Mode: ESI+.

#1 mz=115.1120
69.070 100 C5H9+
97.065 30
73.065 21 C4H9O+
55.055 21 C4H7+
69.034 17
73.029 10
70.066 10
59.050 10 C3H7O+
55.019 5
79.055 5
80.058 4
97.029 3
72.045 2
ID: Likely formula C7H14O ([M+H]+, ion C7H15O+). Class: Organooxygen compounds. Retention time: 7 s.

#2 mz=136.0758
91.055 100 C7H7+
136.077 40 precursor
118.065 9 C8H8N+
84.960 6
77.911 4
ID: Ion formula C8H10NO+; adduct and structure open. Retention time: 122 s.

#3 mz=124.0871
124.087 100 precursor
83.061 12 C4H7N2+
96.045 7
107.061 4 C6H7N2+
101.026 3
112.039 2
71.077 1
80.050 1 C5H6N+
81.053 1
119.036 1
71.081 1
60.908 1
ID: Ion formula C6H10N3+; adduct and structure open. Class: Diazines. Retention time: 197 s.

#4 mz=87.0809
69.070 100 C5H9+
69.034 92
59.050 44 C3H7O+
71.013 13
71.010 11
69.993 9
53.003 8
ID: Likely formula C5H10O ([M+H]+, ion C5H11O+). Class: Organooxygen compounds. Retention time: 6 s.
Chance of each structure for C5H10O [M+H]+: 2-methyl-3-buten-2-ol, C=CC(C)(C)O 36%; Cyclopentanol, OC1CCCC1 8%; 2-Pentanone, CCCC(C)=O 3%; Isovaleraldehyde, CC(C)CC=O 3%; 2-methylbutanal, CCC(C)C=O 3%; other 47%

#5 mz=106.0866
88.076 100 C4H10NO+
70.066 94 C4H8N+
106.086 71 precursor
ID: Best structure, with high confidence: Diethanolamine, OCCNCCO (C4H11NO2, [M+H]+). Class: Organonitrogen compounds. Retention time: 15 s.
Chance of each structure for C4H11NO2 [M+H]+: Diethanolamine, OCCNCCO 92%; other 8%

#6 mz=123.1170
81.070 100 C6H9+
95.049 92
82.053 52
79.055 47 C6H7+
67.055 38 C5H7+
95.086 22 C7H11+
123.117 21 precursor
53.039 12 C4H5+
105.034 5
96.045 5
80.050 4
93.070 4
65.039 3
69.070 3
105.045 3
106.132 3
55.019 3
55.055 3
119.041 2
ID: Ion formula C9H15+; adduct and structure open. Retention time: 5 s.

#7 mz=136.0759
91.055 100 C7H7+
122.019 53
136.076 40 precursor
113.019 23
69.984 21
118.065 17 C8H8N+
97.008 7
53.940 5
121.088 5
99.004 5
108.081 5 C7H10N+
109.011 3
54.035 3
56.965 3
ID: Ion formula C8H10NO+; adduct and structure open. Retention time: 26 s.

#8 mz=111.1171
69.071 100 C5H9+
55.055 85 C4H7+
83.050 48
93.070 36
67.055 19 C5H7+
55.019 19
65.039 19
91.054 18
93.034 10
83.086 9 C6H11+
69.034 7
94.029 6
53.039 6 C4H5+
80.083 4
ID: Ion formula C8H15+; adduct and structure open. Retention time: 5 s.

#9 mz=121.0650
103.055 100 C8H7+
93.070 80 C7H9+
79.055 54 C6H7+
121.065 45 precursor
91.055 40 C7H7+
95.050 30 C6H7O+
105.070 23
53.039 10 C4H5+
65.039 8 C5H5+
67.055 7 C5H7+
105.045 7
53.919 5
71.898 5
87.974 5
ID: Ion formula C8H9O+; adduct and structure open. Class: Benzene and substituted derivatives. Retention time: 8 s.

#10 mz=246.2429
246.242 100 precursor
88.076 13
91.055 12
70.066 8
106.087 8
228.232 7 C14H30NO+
57.071 6 C4H9+
84.960 3
193.946 2
102.091 2
56.965 2
168.081 1
172.832 1
50.051 1
ID: Ion formula C14H32NO2+; adduct and structure open. Retention time: 270 s.

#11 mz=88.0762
88.076 100 precursor
70.066 32 C4H8N+
71.013 11
60.045 5 C2H6NO+
71.050 1
58.066 1
ID: Likely formula C4H9NO ([M+H]+, ion C4H10NO+). Retention time: 176 s.
Chance of each structure for C4H9NO [M+H]+: 2-(1-Aziridinyl)ethanol, OCCN1CC1 32%; pyrrolidin-3-ol, OC1CCNC1 6%; 3-aminobutan-2-one, CC(=O)C(C)N 5%; other 57%

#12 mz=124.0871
124.087 100 precursor
83.061 12 C4H7N2+
96.045 8
107.061 6 C6H7N2+
101.026 3
80.050 3 C5H6N+
112.039 1
ID: Ion formula C6H10N3+; adduct and structure open. Class: Diazines. Retention time: 173 s.

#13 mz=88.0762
88.076 100 precursor
70.066 30 C4H8N+
71.013 10
60.045 7 C2H6NO+
58.066 1 C3H8N+
86.007 1
71.086 1
71.050 1
61.029 1
ID: Likely formula C4H9NO ([M+H]+, ion C4H10NO+). Retention time: 154 s.
Chance of each structure for C4H9NO [M+H]+: 2-(1-Aziridinyl)ethanol, OCCN1CC1 32%; pyrrolidin-3-ol, OC1CCNC1 6%; 3-aminobutan-2-one, CC(=O)C(C)N 5%; other 57%

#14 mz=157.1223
69.070 100 C5H9+
55.055 92 C4H7+
83.086 60 C6H11+
97.102 40 C7H13+
93.070 24 C7H9+
83.050 22 C5H7O+
97.065 21 C6H9O+
111.081 21 C7H11O+
57.071 20 C4H9+
95.086 16 C7H11+
81.070 15 C6H9+
139.112 9 C9H15O+
157.122 9 precursor
67.055 8 C5H7+
71.097 8
57.034 8 C3H5O+
79.055 7 C6H7+
121.101 7 C9H13+
84.045 6
71.050 6 C4H7O+
86.097 6
111.045 6
ID: Likely formula C9H16O2 ([M+H]+, ion C9H17O2+). Class: Lactones. Retention time: 8 s.
Chance of each structure for C9H16O2 [M+H]+: Hept-trans-2-en-1-yl acetate, CCCCC=CCOC(C)=O 7%; hex-2-en-1-yl propanoate, CCCC=CCOC(=O)CC 6%; Delta-nonalactone, CCCCC1CCCC(=O)O1 4%; Allyl hexanoate, C=CCOC(=O)CCCCC 3%; other 80%

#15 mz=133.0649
55.019 100 C3H3O+
115.054 94 C9H7+
133.065 64 precursor
105.070 46 C8H9+
103.055 13 C8H7+
91.055 12 C7H7+ benzyl/tropylium
87.100 11
79.055 11 C6H7+ from *c1ccccc1
123.023 9
99.004 9
122.020 6
ID: Putatively cinnamaldehyde (C9H8O, [M+H]+): c1(C=CC=O)ccccc1 Regioisomers cannot be ruled out by MS2. Class: Phenylpropanoids and polyketides > Cinnamaldehydes. Retention time: 254 s.

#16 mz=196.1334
154.123 100 C9H16NO+
109.065 58 C7H9O+
137.096 51 C9H13O+
196.134 35 precursor
109.102 23 C8H13+
113.964 13
136.112 12 C9H14N+
172.952 10
56.965 9
60.045 9 C2H6NO+
149.961 8
131.974 8
72.938 7
172.978 5
161.958 4
137.049 4
131.997 4
131.951 3
119.086 3
118.943 3
81.070 3
150.007 3
ID: Ion formula C11H18NO2+; adduct and structure open. Retention time: 163 s.

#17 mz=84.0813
84.081 100 precursor
56.050 66 C3H6N+
57.071 17 C4H9+
ID: Ion formula C5H10N+; adduct and structure open. Retention time: 211 s.
Chance of each structure: Pentanenitrile, CCCCC#N as [M+H]+ 11%; piperidin-2-ol, OC1CCCCN1 as [M+H-H2O]+ 3%; piperidin-4-ol, OC1CCNCC1 as [M+H-H2O]+ 3%; Prolinol, OCC1CCCN1 as [M+H-H2O]+ 3%; Pentanamide, CCCCC(N)=O as [M+H-H2O]+ 3%; other 77%

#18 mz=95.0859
67.055 100 C5H7+
95.086 88 precursor
55.055 25 C4H7+
93.070 14
53.039 8 C4H5+
65.039 8 C5H5+
62.990 3
70.933 2
70.929 2
91.054 2
ID: Ion formula C7H11+; adduct and structure open. Retention time: 12 s.

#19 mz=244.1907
226.180 100 C13H24NO2+
180.175 18 C12H22N+
83.086 13 C6H11+
95.086 13 C7H11+
81.070 13 C6H9+
163.148 11 C12H19+
55.055 10 C4H7+
93.070 9 C7H9+
97.101 8 C7H13+
69.071 8 C5H9+
107.086 7 C8H11+
57.071 6 C4H9+
67.055 6 C5H7+
198.185 5 C12H24NO+
121.101 5 C9H13+
208.170 5 C13H22NO+
79.055 5 C6H7+
114.092 3
173.133 2
181.158 2
97.065 2
ID: Likely formula C13H25NO3 ([M+H]+, ion C13H26NO3+). Class: Fatty Acyls. Retention time: 270 s.
Chance of each structure for C13H25NO3 [M+H]+: 13-amino-13-oxotridecanoic acid, NC(=O)CCCCCCCCCCCC(=O)O (in silico) 21%; other 79%

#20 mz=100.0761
100.076 100 precursor
55.055 81 C4H7+
83.050 57 C5H7O+
57.071 53 C4H9+
83.013 12
83.086 8
72.081 8 C4H10N+
58.961 7
82.029 7
82.066 6 C5H8N+
55.019 6 C3H3O+
83.024 6
56.050 5 C3H6N+
72.045 2
53.039 2
56.965 2
ID: Ion formula C5H10NO+; adduct and structure open. Retention time: 228 s.

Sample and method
Acquired on: Q Exactive Plus
Preparation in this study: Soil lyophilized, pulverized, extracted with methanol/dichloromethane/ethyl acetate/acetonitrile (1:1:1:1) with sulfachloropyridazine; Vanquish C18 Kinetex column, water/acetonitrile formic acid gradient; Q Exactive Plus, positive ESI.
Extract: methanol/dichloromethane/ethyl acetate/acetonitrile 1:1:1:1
State: OK
Material: backyard soil
Setting: city: McLoud
Method: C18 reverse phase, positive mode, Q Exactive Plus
Data set: Universtiy of Oklahoma USA soils 2019
Accession: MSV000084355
